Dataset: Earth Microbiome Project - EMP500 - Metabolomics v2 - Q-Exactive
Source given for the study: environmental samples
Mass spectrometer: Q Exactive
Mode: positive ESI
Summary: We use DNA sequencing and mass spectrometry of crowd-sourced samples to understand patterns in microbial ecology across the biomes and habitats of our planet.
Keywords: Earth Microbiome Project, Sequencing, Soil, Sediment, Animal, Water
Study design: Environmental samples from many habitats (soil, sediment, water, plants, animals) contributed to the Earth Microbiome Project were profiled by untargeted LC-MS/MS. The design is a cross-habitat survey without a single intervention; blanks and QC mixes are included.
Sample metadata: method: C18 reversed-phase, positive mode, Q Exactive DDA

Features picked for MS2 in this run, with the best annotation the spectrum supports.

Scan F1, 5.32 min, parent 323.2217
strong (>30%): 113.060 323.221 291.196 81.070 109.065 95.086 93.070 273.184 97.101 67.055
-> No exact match. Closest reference: FA 18:3;O2 ([M+H-H2O]+ 293.2111), shifted by +30.0106 (+CH2O). That gives C19H31O4+. Treat the relationship as a lead only.
Peaks:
- 67.055 = C5H7+
- 81.070 = C6H9+
- 93.070 = C7H9+
- 95.086 = C7H11+
- 97.101 = C7H13+
- 109.065 = C7H9O+
- 113.060 = C6H9O2+
- 323.221 = C19H31O4+ (precursor)

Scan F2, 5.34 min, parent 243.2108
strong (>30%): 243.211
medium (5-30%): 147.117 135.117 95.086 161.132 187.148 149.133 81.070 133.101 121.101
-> The ion is C18H27+.
Peaks:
- 81.070 = C6H9+ loss of C12H18
- 95.086 = C7H11+ loss of C11H16
- 149.133 = C11H17+ loss of C7H10
- 161.132 = C12H17+ loss of C6H10
- 187.148 = C14H19+ loss of C4H8
- 243.211 = C18H27+ (precursor)

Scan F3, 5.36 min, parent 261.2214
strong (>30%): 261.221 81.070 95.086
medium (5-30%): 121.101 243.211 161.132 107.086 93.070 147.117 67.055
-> The ion is C18H29O+. Class: Fatty Acyls.
Peaks:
- 67.055 = C5H7+ loss of C13H22O
- 81.070 = C6H9+ loss of C12H20O
- 93.070 = C7H9+ loss of C11H20O
- 95.086 = C7H11+ loss of C11H18O
- 107.086 = C8H11+ loss of C10H18O
- 161.132 = C12H17+ loss of C6H12O
- 243.211 = C18H27+ loss of H2O
- 261.221 = C18H29O+ (precursor)

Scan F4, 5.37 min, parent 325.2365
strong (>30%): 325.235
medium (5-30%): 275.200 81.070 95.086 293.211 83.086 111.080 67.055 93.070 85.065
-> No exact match. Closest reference: FA 18:2;O3 ([M+H-H2O]+ 311.2217), shifted by +14.0157 (+CH2). That gives C19H33O4+. Treat the relationship as a lead only.
Peaks:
- 67.055 = C5H7+
- 81.070 = C6H9+
- 83.086 = C6H11+
- 93.070 = C7H9+
- 95.086 = C7H11+
- 111.080 = C7H11O+
- 275.200 = C18H27O2+ loss of CH6O2
- 293.211 = C18H29O3+ loss of CH4O
- 325.235 = C19H33O4+ (precursor)

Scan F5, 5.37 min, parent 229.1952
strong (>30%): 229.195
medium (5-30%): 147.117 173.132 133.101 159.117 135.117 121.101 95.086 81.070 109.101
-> The ion is C17H25+.
Peaks:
- 81.070 = C6H9+ loss of C11H16
- 95.086 = C7H11+ loss of C10H14
- 109.101 = C8H13+ loss of C9H12
- 159.117 = C12H15+ loss of C5H10
- 173.132 = C13H17+ loss of C4H8
- 229.195 = C17H25+ (precursor)

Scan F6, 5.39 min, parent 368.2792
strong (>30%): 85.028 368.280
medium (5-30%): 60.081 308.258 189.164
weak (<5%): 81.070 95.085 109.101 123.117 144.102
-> CAR 14:2, C21H37NO4, [M+H]+; acylcarnitine by its class-specific fragments.
Peaks:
- 60.081 = C3H10N+
- 81.070 = C6H9+
- 85.028 = C4H5O2+
- 95.085 = C7H11+
- 109.101 = C8H13+
- 189.164 = C14H21+ loss of C7H17NO4
- 308.258 = C19H34NO2+ loss of C2H4O2
- 368.280 = C21H38NO4+ (precursor)

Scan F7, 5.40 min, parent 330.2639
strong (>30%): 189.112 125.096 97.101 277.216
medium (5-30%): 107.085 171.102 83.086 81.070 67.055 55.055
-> The ion is C18H36NO4+. Class: Fatty Acyls.
Peaks:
- 55.055 = C4H7+
- 67.055 = C5H7+
- 81.070 = C6H9+
- 83.086 = C6H11+
- 97.101 = C7H13+
- 107.085 = C8H11+
- 125.096 = C8H13O+
- 171.102 = C9H15O3+ loss of C9H21NO
- 189.112 = C9H17O4+ loss of C9H19N
- 277.216 = C18H29O2+ loss of 2 H2O + NH3

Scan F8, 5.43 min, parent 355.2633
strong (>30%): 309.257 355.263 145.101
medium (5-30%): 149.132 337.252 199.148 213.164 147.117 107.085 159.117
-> The ion is C24H35O2+. Class: Steroids and steroid derivatives.
Peaks:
- 107.085 = C8H11+
- 145.101 = C11H13+
- 149.132 = C11H17+
- 159.117 = C12H15+ loss of C12H20O2
- 199.148 = C15H19+ loss of C9H16O2
- 213.164 = C16H21+ loss of C8H14O2
- 309.257 = C23H33+ loss of CH2O2
- 337.252 = C24H33O+ loss of H2O
- 355.263 = C24H35O2+ (precursor)

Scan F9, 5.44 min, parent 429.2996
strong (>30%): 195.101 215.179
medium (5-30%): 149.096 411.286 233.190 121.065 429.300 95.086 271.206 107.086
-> The ion is C27H41O4+.
Peaks:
- 95.086 = C7H11+
- 107.086 = C8H11+
- 121.065 = C8H9O+
- 149.096 = C10H13O+
- 195.101 = C11H15O3+
- 215.179 = C16H23+
- 233.190 = C16H25O+ loss of C11H16O3
- 271.206 = C19H27O+ loss of C8H14O3
- 429.300 = C27H41O4+ (precursor)

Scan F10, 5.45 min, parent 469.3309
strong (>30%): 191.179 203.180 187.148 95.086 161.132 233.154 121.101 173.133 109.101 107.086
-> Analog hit: 3-O-acetyl-11-hydroxy-beta-boswellic acid | CC(=O)OC1CCC2(C)C(CCC3(C)C2C(O)C=C2C4C(C)C(C)CCC4(C)CCC23C)C1(C)C(=O)O | [M+H-H2O]+ | delta -28.0313 | -C2H4. That gives C30H45O4+. The formula is firmer than the structure.
Peaks:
- 95.086 = C7H11+
- 107.086 = C8H11+
- 109.101 = C8H13+
- 161.132 = C12H17+
- 173.133 = C13H17+
- 187.148 = C14H19+
- 191.179 = C14H23+
- 203.180 = C15H23+
- 233.154 = C15H21O2+

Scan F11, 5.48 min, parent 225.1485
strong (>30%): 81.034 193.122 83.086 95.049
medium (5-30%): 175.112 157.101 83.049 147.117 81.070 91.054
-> C13H21O3+; most likely C13H20O3 as [M+H]+. No structure assigned.
Peaks:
- 81.034 = C5H5O+ loss of C8H16O2
- 81.070 = C6H9+ loss of C7H12O3
- 83.049 = C5H7O+ loss of C8H14O2
- 83.086 = C6H11+ loss of C7H10O3
- 91.054 = C7H7+ loss of C6H14O3
- 95.049 = C6H7O+ loss of C7H14O2
- 157.101 = C12H13+ loss of CH8O3
- 175.112 = C12H15O+ loss of CH6O2
- 193.122 = C12H17O2+ loss of CH4O
Ranked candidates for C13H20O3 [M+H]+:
- methyl 8-(furan-2-yl)octanoate, COC(=O)CCCCCCCc1ccco1 (20%)
- other (80%)

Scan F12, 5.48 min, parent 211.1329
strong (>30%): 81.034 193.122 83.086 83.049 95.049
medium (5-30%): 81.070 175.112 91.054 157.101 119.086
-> The ion is C12H19O3+.
Peaks:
- 81.034 = C5H5O+ loss of C7H14O2
- 81.070 = C6H9+ loss of C6H10O3
- 83.049 = C5H7O+ loss of C7H12O2
- 83.086 = C6H11+ loss of C6H8O3
- 91.054 = C7H7+ loss of C5H12O3
- 95.049 = C6H7O+ loss of C6H12O2
- 119.086 = C9H11+ loss of C3H8O3
- 157.101 = C12H13+ loss of 3 H2O
- 175.112 = C12H15O+ loss of 2 H2O
- 193.122 = C12H17O2+ loss of H2O

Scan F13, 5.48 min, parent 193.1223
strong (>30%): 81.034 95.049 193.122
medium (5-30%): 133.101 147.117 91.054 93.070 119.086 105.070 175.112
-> The ion is C12H17O2+. May be an in-source fragment. May be an in-source fragment of F11.
Peaks:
- 81.034 = C5H5O+ loss of C7H12O
- 91.054 = C7H7+ loss of C5H10O2
- 93.070 = C7H9+ loss of C5H8O2
- 95.049 = C6H7O+ loss of C6H10O
- 105.070 = C8H9+ loss of C4H8O2
- 119.086 = C9H11+ loss of C3H6O2
- 175.112 = C12H15O+ loss of H2O
- 193.122 = C12H17O2+ (precursor)

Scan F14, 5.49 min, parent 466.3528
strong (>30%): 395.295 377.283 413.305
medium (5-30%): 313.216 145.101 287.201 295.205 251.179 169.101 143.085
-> C27H48NO5+; most likely C27H44O5 as [M+NH4]+. No structure assigned. Class: Steroids and steroid derivatives.
Peaks:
- 143.085 = C11H11+
- 145.101 = C11H13+
- 169.101 = C13H13+
- 251.179 = C19H23+
- 377.283 = C27H37O+ loss of H11NO4
- 395.295 = C27H39O2+ loss of H9NO3
- 413.305 = C27H41O3+ loss of 2 H2O + NH3
Ranked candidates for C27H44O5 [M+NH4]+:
- 3alpha,12alpha-Dihydroxy-7-oxo-5beta-cholestan-26-oic acid, CC(CCCC(C)C1CCC2C3C(=O)CC4CC(O)CCC4(C)C3CC(O)C12C)C(=O)O (15%)
- CC1(C)CCC(C(C)(O)C2CCC3(O)C4=CCC5CC(O)C(O)CC5(C)C4CCC23C)O1 (4%)
- other (81%)

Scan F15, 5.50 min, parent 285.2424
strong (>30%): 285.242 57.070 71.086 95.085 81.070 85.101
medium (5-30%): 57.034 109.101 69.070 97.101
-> The ion is C17H33O3+. Class: Glycerolipids.
Peaks:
- 57.034 = C3H5O+
- 57.070 = C4H9+
- 69.070 = C5H9+
- 71.086 = C5H11+
- 81.070 = C6H9+
- 85.101 = C6H13+
- 95.085 = C7H11+ loss of C10H22O3
- 97.101 = C7H13+ loss of C10H20O3
- 109.101 = C8H13+ loss of C9H20O3
- 285.242 = C17H33O3+ (precursor)

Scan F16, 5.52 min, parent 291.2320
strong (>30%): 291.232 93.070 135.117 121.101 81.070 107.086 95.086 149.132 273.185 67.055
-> The ion is C19H31O2+.
Peaks:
- 67.055 = C5H7+
- 81.070 = C6H9+
- 93.070 = C7H9+ loss of C12H22O2
- 95.086 = C7H11+ loss of C12H20O2
- 107.086 = C8H11+ loss of C11H20O2
- 149.132 = C11H17+ loss of C8H14O2
- 291.232 = C19H31O2+ (precursor)

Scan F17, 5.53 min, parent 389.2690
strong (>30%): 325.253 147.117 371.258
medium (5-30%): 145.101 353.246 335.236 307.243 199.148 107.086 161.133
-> C24H37O4+; most likely C24H36O4 as [M+H]+. No structure assigned. Class: Steroids and steroid derivatives.
Peaks:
- 107.086 = C8H11+
- 145.101 = C11H13+
- 161.133 = C12H17+
- 199.148 = C15H19+ loss of C9H18O4
- 307.243 = C23H31+ loss of CH6O4
- 325.253 = C23H33O+ loss of CH2O2 + H2O
- 335.236 = C24H31O+ loss of 3 H2O
- 353.246 = C24H33O2+ loss of 2 H2O
- 371.258 = C24H35O3+ loss of H2O
Ranked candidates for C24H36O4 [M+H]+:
- 3,12-Diketocholanic acid, CC(CCC(=O)O)C1CCC2C3CCC4CC(=O)CCC4(C)C3CC(=O)C12C (48%)
- 7,12-Dioxo-5beta-cholan-24-oic acid, CC(CCC(=O)O)C1CCC2C3C(=O)CC4CCCCC4(C)C3CC(=O)C12C (4%)
- CC(CCC(=O)O)C1CCC2C3CCC4CCCC(=O)C4(C)C3CC(=O)C12C (4%)
- 3,7-Diketocholanic acid, CC(CCC(=O)O)C1CCC2C3C(=O)CC4CC(=O)CCC4(C)C3CCC12C (3%)
- other (41%)

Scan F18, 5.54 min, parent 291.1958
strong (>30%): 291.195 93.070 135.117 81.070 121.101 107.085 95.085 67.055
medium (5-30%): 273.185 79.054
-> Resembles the [M+H]+ spectrum of FA 18:4 (m/z 277.2162); the precursor differs by +O -H2. Formula C18H26O3, [M+H]+. Most simply CH2 oxidized to a carbonyl, position undetermined. The formula is firmer than the structure.
Peaks:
- 67.055 = C5H7+
- 79.054 = C6H7+
- 81.070 = C6H9+
- 93.070 = C7H9+ loss of C11H18O3
- 95.085 = C7H11+ loss of C11H16O3
- 107.085 = C8H11+ loss of C10H16O3
- 273.185 = C18H25O2+ loss of H2O
- 291.195 = C18H27O3+ (precursor)

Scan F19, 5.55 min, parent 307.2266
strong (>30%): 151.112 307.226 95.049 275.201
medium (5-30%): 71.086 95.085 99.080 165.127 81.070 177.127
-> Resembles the [M+H-H2O]+ spectrum of FA 18:3;O2 (m/z 293.2111); the precursor differs by +CH2. That gives C19H31O3+. Reads as one more CH2 (methylated form or homolog). The formula is firmer than the structure.
Peaks:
- 71.086 = C5H11+
- 81.070 = C6H9+
- 95.049 = C6H7O+
- 95.085 = C7H11+
- 99.080 = C6H11O+
- 151.112 = C10H15O+ loss of C9H16O2
- 165.127 = C11H17O+ loss of C8H14O2
- 177.127 = C12H17O+ loss of C7H14O2
- 275.201 = C18H27O2+ loss of CH4O
- 307.226 = C19H31O3+ (precursor)

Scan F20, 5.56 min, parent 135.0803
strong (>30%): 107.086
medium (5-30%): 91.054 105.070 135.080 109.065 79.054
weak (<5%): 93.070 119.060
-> The ion is C9H11O+. Class: Benzene and substituted derivatives.
Peaks:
- 79.054 = C6H7+ loss of C3H4O
- 91.054 = C7H7+ loss of C2H4O
- 105.070 = C8H9+ loss of CH2O
- 107.086 = C8H11+ loss of CO
- 109.065 = C7H9O+ loss of C2H2
- 135.080 = C9H11O+ (precursor)

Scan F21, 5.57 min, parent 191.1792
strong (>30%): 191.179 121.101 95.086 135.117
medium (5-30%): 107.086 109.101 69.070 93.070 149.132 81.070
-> The ion is C14H23+.
Peaks:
- 69.070 = C5H9+ loss of C9H14
- 81.070 = C6H9+ loss of C8H14
- 93.070 = C7H9+ loss of C7H14
- 95.086 = C7H11+ loss of C7H12
- 107.086 = C8H11+ loss of C6H12
- 109.101 = C8H13+ loss of C6H10
- 149.132 = C11H17+ loss of C3H6
- 191.179 = C14H23+ (precursor)

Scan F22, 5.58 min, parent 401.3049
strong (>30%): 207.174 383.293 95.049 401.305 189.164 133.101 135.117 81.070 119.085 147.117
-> The ion is C26H41O3+.
Peaks:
- 81.070 = C6H9+
- 95.049 = C6H7O+
- 119.085 = C9H11+
- 189.164 = C14H21+
- 207.174 = C14H23O+ loss of C12H18O2
- 401.305 = C26H41O3+ (precursor)
Ranked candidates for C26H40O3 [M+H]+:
- Inecalcitol, CC(CC#CC(C)(C)O)C1CCC2C(=CC=C3CC(O)CC(O)C3)CCCC21C (30%)
- CC1(C)C(O)CCC2(C)C1CCC1(C)C2CC(O)C2(C)C(c3ccoc3)CCC12 (in silico) (3%)
- other (67%)

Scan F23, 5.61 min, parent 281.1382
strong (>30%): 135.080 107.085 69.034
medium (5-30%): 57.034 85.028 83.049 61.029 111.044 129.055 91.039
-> The ion is C15H21O5+.
Peaks:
- 57.034 = C3H5O+
- 61.029 = C2H5O2+
- 69.034 = C4H5O+
- 83.049 = C5H7O+ loss of C10H14O4
- 85.028 = C4H5O2+ loss of C11H16O3
- 91.039 = C3H7O3+ loss of C12H14O2
- 107.085 = C8H11+ loss of C7H10O5
- 111.044 = C6H7O2+ loss of C9H14O3
- 129.055 = C6H9O3+ loss of C9H12O2
- 135.080 = C9H11O+ loss of C6H10O4
Ranked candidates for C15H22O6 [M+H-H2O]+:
- Cc1ccc(C2OC(CO)C(O)C(C(O)CO)O2)cc1C (27%)
- Cc1ccc(C2OCC(O)C(C(O)C(O)CO)O2)cc1C (9%)
- Cc1ccc(C2OCC(O)C(C(O)C(O)CO)O2)c(C)c1 (7%)
- other (57%)

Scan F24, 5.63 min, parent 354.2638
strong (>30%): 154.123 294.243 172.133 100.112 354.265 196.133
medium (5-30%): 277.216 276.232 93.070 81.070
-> The ion is C20H36NO4+.
Peaks:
- 81.070 = C6H9+
- 93.070 = C7H9+
- 100.112 = C6H14N+
- 154.123 = C9H16NO+
- 172.133 = C9H18NO2+ loss of C11H18O2
- 196.133 = C11H18NO2+ loss of C9H18O2
- 276.232 = C18H30NO+ loss of C2H6O3
- 277.216 = C18H29O2+ loss of C2H7NO2
- 294.243 = C18H32NO2+ loss of C2H4O2
- 354.265 = C20H36NO4+ (precursor)

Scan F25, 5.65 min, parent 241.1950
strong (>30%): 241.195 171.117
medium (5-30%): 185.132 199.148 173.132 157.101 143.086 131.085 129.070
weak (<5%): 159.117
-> The ion is C18H25+.
Peaks:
- 129.070 = C10H9+ loss of C8H16
- 131.085 = C10H11+ loss of C8H14
- 143.086 = C11H11+ loss of C7H14
- 157.101 = C12H13+ loss of C6H12
- 159.117 = C12H15+ loss of C6H10
- 171.117 = C13H15+ loss of C5H10
- 173.132 = C13H17+ loss of C5H8
- 185.132 = C14H17+ loss of C4H8
- 199.148 = C15H19+ loss of C3H6
- 241.195 = C18H25+ (precursor)

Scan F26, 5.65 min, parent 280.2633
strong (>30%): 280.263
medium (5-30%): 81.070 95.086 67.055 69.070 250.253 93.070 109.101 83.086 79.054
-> The ion is C18H34NO+.
Peaks:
- 67.055 = C5H7+
- 69.070 = C5H9+
- 79.054 = C6H7+
- 81.070 = C6H9+ loss of C12H25NO
- 83.086 = C6H11+ loss of C12H23NO
- 93.070 = C7H9+ loss of C11H25NO
- 95.086 = C7H11+ loss of C11H23NO
- 109.101 = C8H13+ loss of C10H21NO
- 250.253 = C17H32N+ loss of CH2O
- 280.263 = C18H34NO+ (precursor)

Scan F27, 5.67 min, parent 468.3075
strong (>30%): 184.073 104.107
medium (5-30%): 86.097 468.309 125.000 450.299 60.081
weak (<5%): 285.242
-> LPC 14:0, C22H46NO7P, [M+H]+; lysophosphatidylcholine by its class-specific fragments.
Peaks:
- 60.081 = C3H10N+
- 86.097 = C5H12N+
- 104.107 = C5H14NO+
- 125.000 = C2H6O4P+
- 184.073 = C5H15NO4P+
- 450.299 = C22H45NO6P+ loss of H2O
- 468.309 = C22H47NO7P+ (precursor)

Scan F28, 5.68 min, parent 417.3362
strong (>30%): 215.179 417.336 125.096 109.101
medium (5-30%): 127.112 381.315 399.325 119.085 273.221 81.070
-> The ion is C27H45O3+.
Peaks:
- 81.070 = C6H9+
- 109.101 = C8H13+
- 119.085 = C9H11+
- 125.096 = C8H13O+
- 127.112 = C8H15O+
- 215.179 = C16H23+
- 273.221 = C19H29O+ loss of C8H16O2
- 381.315 = C27H41O+ loss of 2 H2O
- 399.325 = C27H43O2+ loss of H2O
- 417.336 = C27H45O3+ (precursor)
Ranked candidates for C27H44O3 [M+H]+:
- Tigogenin, CC1CCC2(OC1)OC1CC3C4CCC5CC(O)CCC5(C)C4CCC3(C)C1C2C (11%)
- CC1=C(CCC(C)CO)OC2CC3C4CCC5CC(O)CCC5(C)C4CCC3(C)C12 (8%)
- other (81%)

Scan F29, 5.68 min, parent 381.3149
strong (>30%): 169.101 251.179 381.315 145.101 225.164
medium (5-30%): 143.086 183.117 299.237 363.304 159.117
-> The ion is C27H41O+. Co-elutes with F28, which gives this ion as a fragment: possibly formed in the source.
Peaks:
- 143.086 = C11H11+
- 145.101 = C11H13+
- 159.117 = C12H15+
- 169.101 = C13H13+
- 183.117 = C14H15+ loss of C13H26O
- 225.164 = C17H21+ loss of C10H20O
- 251.179 = C19H23+ loss of C8H18O
- 299.237 = C21H31O+ loss of C6H10
- 363.304 = C27H39+ loss of H2O
- 381.315 = C27H41O+ (precursor)

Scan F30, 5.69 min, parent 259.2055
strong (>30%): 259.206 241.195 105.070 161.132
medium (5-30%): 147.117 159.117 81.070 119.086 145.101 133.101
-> The ion is C18H27O+. Class: Fatty Acyls.
Peaks:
- 81.070 = C6H9+ loss of C12H18O
- 105.070 = C8H9+ loss of C10H18O
- 119.086 = C9H11+ loss of C9H16O
- 145.101 = C11H13+ loss of C7H14O
- 159.117 = C12H15+ loss of C6H12O
- 161.132 = C12H17+ loss of C6H10O
- 241.195 = C18H25+ loss of H2O
- 259.206 = C18H27O+ (precursor)

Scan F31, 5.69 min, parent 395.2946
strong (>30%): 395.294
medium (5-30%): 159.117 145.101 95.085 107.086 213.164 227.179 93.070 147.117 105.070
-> The ion is C27H39O2+. Class: Steroids and steroid derivatives.
Peaks:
- 93.070 = C7H9+
- 95.085 = C7H11+
- 105.070 = C8H9+
- 107.086 = C8H11+
- 145.101 = C11H13+
- 159.117 = C12H15+
- 213.164 = C16H21+ loss of C11H18O2
- 227.179 = C17H23+ loss of C10H16O2
- 395.294 = C27H39O2+ (precursor)

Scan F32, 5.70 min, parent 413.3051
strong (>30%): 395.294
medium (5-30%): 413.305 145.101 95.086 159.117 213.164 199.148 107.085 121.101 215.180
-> The ion is C27H41O3+. Class: Steroids and steroid derivatives.
Peaks:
- 95.086 = C7H11+
- 107.085 = C8H11+
- 145.101 = C11H13+
- 159.117 = C12H15+
- 199.148 = C15H19+
- 213.164 = C16H21+
- 215.180 = C16H23+ loss of C11H18O3
- 395.294 = C27H39O2+ loss of H2O
- 413.305 = C27H41O3+ (precursor)

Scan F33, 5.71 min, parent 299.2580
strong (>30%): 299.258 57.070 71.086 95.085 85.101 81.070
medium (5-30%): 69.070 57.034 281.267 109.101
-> The ion is C18H35O3+. Class: Glycerolipids.
Peaks:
- 57.034 = C3H5O+
- 57.070 = C4H9+
- 69.070 = C5H9+
- 71.086 = C5H11+
- 81.070 = C6H9+
- 85.101 = C6H13+
- 95.085 = C7H11+
- 109.101 = C8H13+ loss of C10H22O3
- 299.258 = C18H35O3+ (precursor)

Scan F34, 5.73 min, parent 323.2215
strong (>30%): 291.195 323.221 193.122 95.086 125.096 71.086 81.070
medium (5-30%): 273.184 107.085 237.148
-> C19H31O4+; most likely C19H30O4 as [M+H]+. No structure assigned.
Peaks:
- 71.086 = C5H11+
- 81.070 = C6H9+
- 95.086 = C7H11+
- 107.085 = C8H11+
- 125.096 = C8H13O+ loss of C11H18O3
- 193.122 = C12H17O2+ loss of C7H14O2
- 237.148 = C14H21O3+ loss of C5H10O
- 273.184 = C18H25O2+ loss of CH6O2
- 291.195 = C18H27O3+ loss of CH4O
- 323.221 = C19H31O4+ (precursor)

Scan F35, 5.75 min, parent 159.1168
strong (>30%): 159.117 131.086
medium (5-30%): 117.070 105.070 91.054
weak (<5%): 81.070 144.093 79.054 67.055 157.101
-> The ion is C12H15+. May be an in-source fragment.
Peaks:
- 67.055 = C5H7+ loss of C7H8
- 79.054 = C6H7+ loss of C6H8
- 81.070 = C6H9+ loss of C6H6
- 91.054 = C7H7+ loss of C5H8
- 105.070 = C8H9+ loss of C4H6
- 117.070 = C9H9+ loss of C3H6
- 131.086 = C10H11+ loss of C2H4
- 144.093 = C11H12+•
- 159.117 = C12H15+ (precursor)

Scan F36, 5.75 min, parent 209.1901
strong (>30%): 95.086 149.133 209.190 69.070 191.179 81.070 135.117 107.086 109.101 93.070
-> The ion is C14H25O+. Class: Fatty Acyls.
Peaks:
- 69.070 = C5H9+ loss of C9H16O
- 81.070 = C6H9+ loss of C8H16O
- 93.070 = C7H9+ loss of C7H16O
- 95.086 = C7H11+ loss of C7H14O
- 107.086 = C8H11+ loss of C6H14O
- 109.101 = C8H13+ loss of C6H12O
- 149.133 = C11H17+ loss of C3H8O
- 191.179 = C14H23+ loss of H2O
- 209.190 = C14H25O+ (precursor)

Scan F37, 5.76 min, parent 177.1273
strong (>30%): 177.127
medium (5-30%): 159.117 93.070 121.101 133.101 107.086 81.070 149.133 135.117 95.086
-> The ion is C12H17O+. May be an in-source fragment.
Peaks:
- 81.070 = C6H9+ loss of C6H8O
- 93.070 = C7H9+ loss of C5H8O
- 95.086 = C7H11+ loss of C5H6O
- 107.086 = C8H11+ loss of C4H6O
- 149.133 = C11H17+ loss of CO
- 159.117 = C12H15+ loss of H2O
- 177.127 = C12H17O+ (precursor)

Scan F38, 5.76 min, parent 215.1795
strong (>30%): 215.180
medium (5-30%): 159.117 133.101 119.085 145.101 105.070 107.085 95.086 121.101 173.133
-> The ion is C16H23+.
Peaks:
- 95.086 = C7H11+ loss of C9H12
- 105.070 = C8H9+ loss of C8H14
- 107.085 = C8H11+ loss of C8H12
- 119.085 = C9H11+ loss of C7H12
- 145.101 = C11H13+ loss of C5H10
- 159.117 = C12H15+ loss of C4H8
- 173.133 = C13H17+ loss of C3H6
- 215.180 = C16H23+ (precursor)
